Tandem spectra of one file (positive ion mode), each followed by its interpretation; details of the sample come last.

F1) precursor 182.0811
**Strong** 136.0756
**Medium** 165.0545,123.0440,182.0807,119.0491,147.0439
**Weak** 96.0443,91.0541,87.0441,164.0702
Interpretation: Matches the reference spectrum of Tyrosine. Formula C9H11NO3, ion [M+H]+, structure NC(Cc1ccc(O)cc1)C(=O)O. Compound class: Organic acids and derivatives > Carboxylic acids and derivatives. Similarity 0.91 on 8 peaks. Observed at 0.4 min.
Assigned peaks: 91.0541 C7H7+; 119.0491 C8H7O+; 123.0440 C7H7O2+; 136.0756 C8H10NO+; 147.0439 C9H7O2+; 165.0545 C9H9O3+; 182.0807 C9H12NO3+ precursor

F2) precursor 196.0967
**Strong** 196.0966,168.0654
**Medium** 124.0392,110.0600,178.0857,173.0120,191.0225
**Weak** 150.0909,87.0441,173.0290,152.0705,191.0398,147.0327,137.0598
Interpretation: Composition C10H14NO3+; not identified further. Observed at 0.5 min.
Assigned peaks: 87.0441 C4H7O2+; 110.0600 C6H8NO+; 124.0392 C6H6NO2+; 137.0598 C8H9O2+; 150.0909 C9H12NO+; 152.0705 C8H10NO2+; 168.0654 C8H10NO3+; 178.0857 C10H12NO2+; 196.0966 C10H14NO3+ precursor

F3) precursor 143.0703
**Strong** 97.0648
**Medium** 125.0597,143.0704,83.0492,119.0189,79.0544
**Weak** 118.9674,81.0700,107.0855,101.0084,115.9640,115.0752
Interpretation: Composition C7H11O3+; not identified further. Observed at 0.5 min.
Assigned peaks: 79.0544 C6H7+; 81.0700 C6H9+; 83.0492 C5H7O+; 97.0648 C6H9O+; 115.0752 C6H11O2+; 125.0597 C7H9O2+; 143.0704 C7H11O3+ precursor

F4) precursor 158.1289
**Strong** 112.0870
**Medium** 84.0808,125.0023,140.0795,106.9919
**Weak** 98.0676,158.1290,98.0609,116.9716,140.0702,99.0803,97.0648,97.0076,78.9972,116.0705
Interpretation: Composition C7H16N3O+; not identified further. Observed at 0.5 min.
Assigned peaks: 84.0808 C5H10N+; 97.0648 C6H9O+; 98.0609 C5H8NO+; 99.0803 C6H11O+; 112.0870 C5H10N3+; 158.1290 C7H16N3O+ precursor

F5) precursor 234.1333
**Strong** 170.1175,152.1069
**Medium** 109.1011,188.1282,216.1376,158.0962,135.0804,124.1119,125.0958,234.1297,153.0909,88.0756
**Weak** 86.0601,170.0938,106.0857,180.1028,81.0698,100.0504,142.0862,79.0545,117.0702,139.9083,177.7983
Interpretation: Ion C10H20NO5+, likely [M+H]+ of C10H19NO5; structure open. Likely class: Carboxylic acids and derivatives. Observed at 0.6 min.
Candidates for C10H19NO5 [M+H]+, with the chance of each: NC(CCCCCC(O)CC(=O)O)C(=O)O (in silico): 0.09; NC(C(=O)O)C(O)CCCCCCC(=O)O (in silico): 0.08; other: 0.83
Assigned peaks: 79.0545 C6H7+; 81.0698 C6H9+; 86.0601 C4H8NO+; 88.0756 C4H10NO+; 106.0857 C4H12NO2+; 109.1011 C8H13+; 117.0702 C9H9+; 124.1119 C8H14N+; 142.0862 C7H12NO2+; 152.1069 C9H14NO+; 153.0909 C9H13O2+; 170.1175 C9H16NO2+; 180.1028 C10H14NO2+; 188.1282 C9H18NO3+

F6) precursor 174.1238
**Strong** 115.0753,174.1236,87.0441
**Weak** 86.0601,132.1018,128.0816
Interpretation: Ion C7H16N3O2+, likely [M+H]+ of C7H15N3O2; structure open. Likely class: Carboxylic acids and derivatives. Observed at 0.6 min.
Candidates for C7H15N3O2 [M+H]+, with the chance of each: ethyl 4-(diaminomethylideneamino)butanoate, CCOC(=O)CCCNC(=N)N (in silico): 0.17; other: 0.83
Assigned peaks: 86.0601 C4H8NO+; 87.0441 C4H7O2+; 115.0753 C6H11O2+; 128.0816 C5H10N3O+; 132.1018 C6H14NO2+; 174.1236 C7H16N3O2+ precursor

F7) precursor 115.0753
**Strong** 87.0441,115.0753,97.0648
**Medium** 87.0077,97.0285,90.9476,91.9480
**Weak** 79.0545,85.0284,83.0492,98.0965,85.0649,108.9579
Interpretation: Ion C6H11O2+, likely [M+H]+ of C6H10O2; structure open. Observed at 0.8 min.
Candidates for C6H10O2 [M+H]+, with the chance of each: 3-hexenoic acid, CCC=CCC(=O)O: 0.07; Adipaldehyde, O=CCCCCC=O: 0.06; 4-methyl-2-oxopentanal, CC(C)CC(=O)C=O: 0.05; 2,3-hexanedione, CCCC(=O)C(C)=O: 0.05; Hexane-2,5-dione, CC(=O)CCC(C)=O: 0.04; other: 0.73
Assigned peaks: 79.0545 C6H7+; 83.0492 C5H7O+; 85.0284 C4H5O2+; 85.0649 C5H9O+; 87.0441 C4H7O2+; 97.0648 C6H9O+; 115.0753 C6H11O2+ precursor

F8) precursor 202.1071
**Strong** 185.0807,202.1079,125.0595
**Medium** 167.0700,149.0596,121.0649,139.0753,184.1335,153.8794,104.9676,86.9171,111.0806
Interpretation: Composition C9H16NO4+; not identified further. Observed at 0.9 min.
Assigned peaks: 111.0806 C7H11O+; 121.0649 C8H9O+; 125.0595 C7H9O2+; 139.0753 C8H11O2+; 149.0596 C9H9O2+; 167.0700 C9H11O3+; 185.0807 C9H13O4+; 202.1079 C9H16NO4+ precursor

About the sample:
Species named by the depositors: Homo sapiens
Acquired on: Q Exactive
Extract: ethanol
Material: surface swab
Setting: house
Study: Homechem LCMS data
